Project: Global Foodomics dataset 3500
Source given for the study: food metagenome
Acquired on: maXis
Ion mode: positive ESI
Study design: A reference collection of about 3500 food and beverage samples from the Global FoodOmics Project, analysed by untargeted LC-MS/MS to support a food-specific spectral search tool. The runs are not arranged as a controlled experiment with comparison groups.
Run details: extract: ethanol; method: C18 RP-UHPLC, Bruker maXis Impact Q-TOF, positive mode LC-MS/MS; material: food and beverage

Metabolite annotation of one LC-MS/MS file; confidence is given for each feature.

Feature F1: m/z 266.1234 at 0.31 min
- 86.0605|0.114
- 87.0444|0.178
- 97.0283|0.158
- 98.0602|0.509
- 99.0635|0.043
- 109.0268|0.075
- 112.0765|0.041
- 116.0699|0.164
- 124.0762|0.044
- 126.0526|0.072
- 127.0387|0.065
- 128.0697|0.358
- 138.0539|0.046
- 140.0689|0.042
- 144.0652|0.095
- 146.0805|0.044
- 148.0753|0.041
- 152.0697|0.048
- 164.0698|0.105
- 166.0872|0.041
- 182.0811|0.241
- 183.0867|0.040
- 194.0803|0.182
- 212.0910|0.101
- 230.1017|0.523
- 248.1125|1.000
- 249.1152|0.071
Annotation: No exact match. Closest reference: a known compound, O=CC(NCC(O)C(O)CO)C(O)C(O)C(O)CO ([M+H]+ 284.1340), shifted by -18.0106 (-H2O). That gives C10H20NO7+. The formula is firmer than the structure.
Assigned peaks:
  86.0605: C4H8NO+
  87.0444: C4H7O2+
  97.0283: C5H5O2+
  98.0602: C5H8NO+
  116.0699: C5H10NO2+
  127.0387: C6H7O3+
  128.0697: C6H10NO2+
  138.0539: C7H8NO2+
  144.0652: C6H10NO3+
  146.0805: C6H12NO3+
  152.0697: C8H10NO2+
  164.0698: C9H10NO2+
  182.0811: C9H12NO3+
  194.0803: C10H12NO3+
  212.0910: C10H14NO4+
  230.1017: C10H16NO5+
  248.1125: C10H18NO6+

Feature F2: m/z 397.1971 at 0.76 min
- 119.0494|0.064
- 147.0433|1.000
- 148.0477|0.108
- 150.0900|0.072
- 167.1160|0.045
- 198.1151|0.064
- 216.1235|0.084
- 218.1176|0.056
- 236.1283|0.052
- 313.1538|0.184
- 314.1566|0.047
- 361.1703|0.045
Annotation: Ion C19H29N2O7+, likely [M+H]+ of C19H28N2O7; structure open. Estimated probability 0.96.
Assigned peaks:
  119.0494: C8H7O+
  147.0433: C9H7O2+
  216.1235: C10H18NO4+
  218.1176: C13H16NO2+
  236.1283: C13H18NO3+
  313.1538: C18H21N2O3+
Possible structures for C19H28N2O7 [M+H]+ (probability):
  O=C(C=Cc1ccc(O)cc1)NCCCCNCC(=O)C(O)C(O)C(O)CO (in silico): 22%
  not listed: 78%

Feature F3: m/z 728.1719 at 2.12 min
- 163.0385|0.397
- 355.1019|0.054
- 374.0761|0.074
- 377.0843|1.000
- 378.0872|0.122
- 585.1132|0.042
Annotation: Unknown.

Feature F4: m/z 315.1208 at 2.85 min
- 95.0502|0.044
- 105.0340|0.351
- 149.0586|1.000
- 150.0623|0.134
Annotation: Composition C16H20NaO5+; not identified further. Another ion of the same compound would help confirm this. Estimated probability 0.91.
Assigned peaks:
  105.0340: C7H5O+
  149.0586: C9H9O2+

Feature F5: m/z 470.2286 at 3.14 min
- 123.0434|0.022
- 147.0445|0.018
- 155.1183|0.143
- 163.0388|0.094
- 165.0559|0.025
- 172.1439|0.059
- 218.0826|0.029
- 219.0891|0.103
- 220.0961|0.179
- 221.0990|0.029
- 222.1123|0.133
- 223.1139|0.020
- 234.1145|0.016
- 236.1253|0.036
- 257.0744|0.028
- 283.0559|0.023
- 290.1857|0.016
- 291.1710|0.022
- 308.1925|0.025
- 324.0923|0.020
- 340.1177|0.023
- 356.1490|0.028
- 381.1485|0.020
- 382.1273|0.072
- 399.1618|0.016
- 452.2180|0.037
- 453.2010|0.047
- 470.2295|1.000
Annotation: Ion C25H32N3O6+, likely [M+H]+ of C25H31N3O6; structure open. Estimated probability 0.94.
Assigned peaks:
  123.0434: C7H7O2+
  147.0445: C9H7O2+
  155.1183: C8H15N2O+
  163.0388: C9H7O3+
  172.1439: C8H18N3O+
  219.0891: C12H13NO3+•
  220.0961: C12H14NO3+
  222.1123: C12H16NO3+
  290.1857: C16H24N3O2+
  291.1710: C16H23N2O3+
  340.1177: C19H18NO5+
  356.1490: C20H22NO5+
  382.1273: C21H20NO6+
  452.2180: C25H30N3O5+
  453.2010: C25H29N2O6+
  470.2295: C25H32N3O6+ (precursor)

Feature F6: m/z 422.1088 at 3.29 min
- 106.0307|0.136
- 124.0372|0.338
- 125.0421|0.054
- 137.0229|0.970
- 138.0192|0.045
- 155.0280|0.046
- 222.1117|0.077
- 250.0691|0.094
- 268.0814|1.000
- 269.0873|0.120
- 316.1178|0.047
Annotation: Unassigned.

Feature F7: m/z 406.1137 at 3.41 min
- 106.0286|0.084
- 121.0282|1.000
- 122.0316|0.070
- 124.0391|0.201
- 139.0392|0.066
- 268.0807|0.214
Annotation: Composition C19H20NO9+; not identified further. Estimated probability 0.99.
Assigned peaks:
  106.0286: C6H4NO+
  121.0282: C7H5O2+
  124.0391: C6H6NO2+
  139.0392: C7H7O3+
  268.0807: C12H14NO6+

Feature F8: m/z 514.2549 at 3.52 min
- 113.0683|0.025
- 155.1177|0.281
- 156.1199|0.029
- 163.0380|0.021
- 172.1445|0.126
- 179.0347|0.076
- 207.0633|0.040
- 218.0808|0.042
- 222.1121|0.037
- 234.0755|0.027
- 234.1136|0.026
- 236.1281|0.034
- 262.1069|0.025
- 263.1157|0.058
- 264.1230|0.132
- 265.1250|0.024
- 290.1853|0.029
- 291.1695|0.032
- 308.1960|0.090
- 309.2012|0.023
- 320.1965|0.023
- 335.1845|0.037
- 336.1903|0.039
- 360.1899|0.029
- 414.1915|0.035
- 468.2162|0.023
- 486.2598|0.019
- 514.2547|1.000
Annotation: Ion C27H36N3O7+, likely [M+H]+ of C27H35N3O7; structure open. Estimated probability 0.94.
Assigned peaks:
  155.1177: C8H15N2O+
  163.0380: C9H7O3+
  172.1445: C8H18N3O+
  179.0347: C9H7O4+
  207.0633: C9H9N3O3+•
  218.0808: C12H12NO3+
  222.1121: C12H16NO3+
  234.0755: C12H12NO4+
  236.1281: C13H18NO3+
  262.1069: C14H16NO4+
  263.1157: C14H17NO4+•
  264.1230: C14H18NO4+
  290.1853: C16H24N3O2+
  291.1695: C16H23N2O3+
  308.1960: C16H26N3O3+
  320.1965: C17H26N3O3+
  335.1845: C19H27O5+
  336.1903: C17H26N3O4+
  360.1899: C19H26N3O4+
  414.1915: C23H28NO6+
  486.2598: C26H36N3O6+
  514.2547: C27H36N3O7+ (precursor)
